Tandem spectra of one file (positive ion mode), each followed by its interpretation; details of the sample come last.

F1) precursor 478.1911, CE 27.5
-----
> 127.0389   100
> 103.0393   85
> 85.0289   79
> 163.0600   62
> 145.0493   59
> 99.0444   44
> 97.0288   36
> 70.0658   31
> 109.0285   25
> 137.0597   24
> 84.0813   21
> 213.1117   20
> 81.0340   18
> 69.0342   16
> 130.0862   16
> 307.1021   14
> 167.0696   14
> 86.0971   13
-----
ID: Composition C20H32NO12+; not identified further. (p = 1.00).
Annotated peaks: 69.0342 = C4H5O+ | 81.0340 = C5H5O+ | 85.0289 = C4H5O2+ | 97.0288 = C5H5O2+ | 99.0444 = C5H7O2+ | 103.0393 = C4H7O3+ | 109.0285 = C6H5O2+ | 127.0389 = C6H7O3+ | 137.0597 = C8H9O2+ | 145.0493 = C6H9O4+ | 163.0600 = C6H11O5+ | 167.0696 = C9H11O3+ | 213.1117 = C11H17O4+ | 307.1021 = C12H19O9+

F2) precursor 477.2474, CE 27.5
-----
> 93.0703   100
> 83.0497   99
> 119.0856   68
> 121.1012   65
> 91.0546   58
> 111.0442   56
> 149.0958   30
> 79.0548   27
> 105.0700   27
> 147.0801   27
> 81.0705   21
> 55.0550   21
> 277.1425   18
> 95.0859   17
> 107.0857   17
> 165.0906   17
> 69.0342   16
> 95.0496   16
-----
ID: Ion formula probably C26H37O8+. (p = 0.72).
Annotated peaks: 55.0550 = C4H7+ | 69.0342 = C4H5O+ | 79.0548 = C6H7+ | 81.0705 = C6H9+ | 83.0497 = C5H7O+ | 91.0546 = C7H7+ | 93.0703 = C7H9+ | 95.0496 = C6H7O+ | 95.0859 = C7H11+ | 105.0700 = C8H9+ | 107.0857 = C8H11+ | 111.0442 = C6H7O2+ | 119.0856 = C9H11+ | 121.1012 = C9H13+ | 147.0801 = C10H11O+ | 149.0958 = C10H13O+ | 165.0906 = C10H13O2+

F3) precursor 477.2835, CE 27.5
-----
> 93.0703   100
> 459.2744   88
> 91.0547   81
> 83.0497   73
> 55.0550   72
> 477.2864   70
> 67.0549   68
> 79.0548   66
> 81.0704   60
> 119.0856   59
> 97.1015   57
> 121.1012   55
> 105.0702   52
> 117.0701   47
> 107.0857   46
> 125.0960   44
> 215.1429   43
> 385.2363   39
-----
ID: Composition C27H41O7+; not identified further. (p = 0.95).
Annotated peaks: 55.0550 = C4H7+ | 67.0549 = C5H7+ | 79.0548 = C6H7+ | 81.0704 = C6H9+ | 83.0497 = C5H7O+ | 91.0547 = C7H7+ | 93.0703 = C7H9+ | 97.1015 = C7H13+ | 105.0702 = C8H9+ | 107.0857 = C8H11+ | 117.0701 = C9H9+ | 119.0856 = C9H11+ | 121.1012 = C9H13+ | 125.0960 = C8H13O+ | 215.1429 = C15H19O+ | 385.2363 = C24H33O4+ (loss of C3H8O3) | 459.2744 = C27H39O6+ (loss of H2O) | 477.2864 = C27H41O7+ (precursor)

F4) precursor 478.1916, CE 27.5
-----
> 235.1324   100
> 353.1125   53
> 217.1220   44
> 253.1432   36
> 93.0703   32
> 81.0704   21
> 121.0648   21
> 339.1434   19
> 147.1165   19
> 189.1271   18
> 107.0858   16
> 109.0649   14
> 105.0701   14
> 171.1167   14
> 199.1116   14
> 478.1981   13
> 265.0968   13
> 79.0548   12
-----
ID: C20H32NO12+; most likely C20H28O12 as [M+NH4]+. No structure assigned. (p = 0.95).
Annotated peaks: 79.0548 = C6H7+ | 81.0704 = C6H9+ | 93.0703 = C7H9+ | 105.0701 = C8H9+ | 107.0858 = C8H11+ | 109.0649 = C7H9O+ | 121.0648 = C8H9O+ | 147.1165 = C11H15+ | 171.1167 = C13H15+ | 189.1271 = C13H17O+ | 199.1116 = C14H15O+ | 217.1220 = C14H17O2+ | 235.1324 = C14H19O3+ | 253.1432 = C14H21O4+ | 339.1434 = C17H23O7+ | 478.1981 = C20H32NO12+ (precursor)

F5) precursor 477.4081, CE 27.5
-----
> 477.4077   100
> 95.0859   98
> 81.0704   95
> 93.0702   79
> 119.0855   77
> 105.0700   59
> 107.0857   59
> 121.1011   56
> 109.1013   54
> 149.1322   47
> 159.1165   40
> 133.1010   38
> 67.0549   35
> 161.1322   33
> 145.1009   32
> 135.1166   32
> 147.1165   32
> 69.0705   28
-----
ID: Precursor ion composition C34H53O+; no structure assigned.
Annotated peaks: 67.0549 = C5H7+ | 69.0705 = C5H9+ | 81.0704 = C6H9+ | 93.0702 = C7H9+ | 95.0859 = C7H11+ | 105.0700 = C8H9+ | 107.0857 = C8H11+ | 109.1013 = C8H13+ | 119.0855 = C9H11+ | 121.1011 = C9H13+ | 133.1010 = C10H13+ | 135.1166 = C10H15+ | 145.1009 = C11H13+ | 147.1165 = C11H15+ | 149.1322 = C11H17+ | 159.1165 = C12H15+ | 161.1322 = C12H17+ | 477.4077 = C34H53O+ (precursor)

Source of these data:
Organism listed for the study: Pithecellobium dulce
Acquired on: Q Exactive
Study: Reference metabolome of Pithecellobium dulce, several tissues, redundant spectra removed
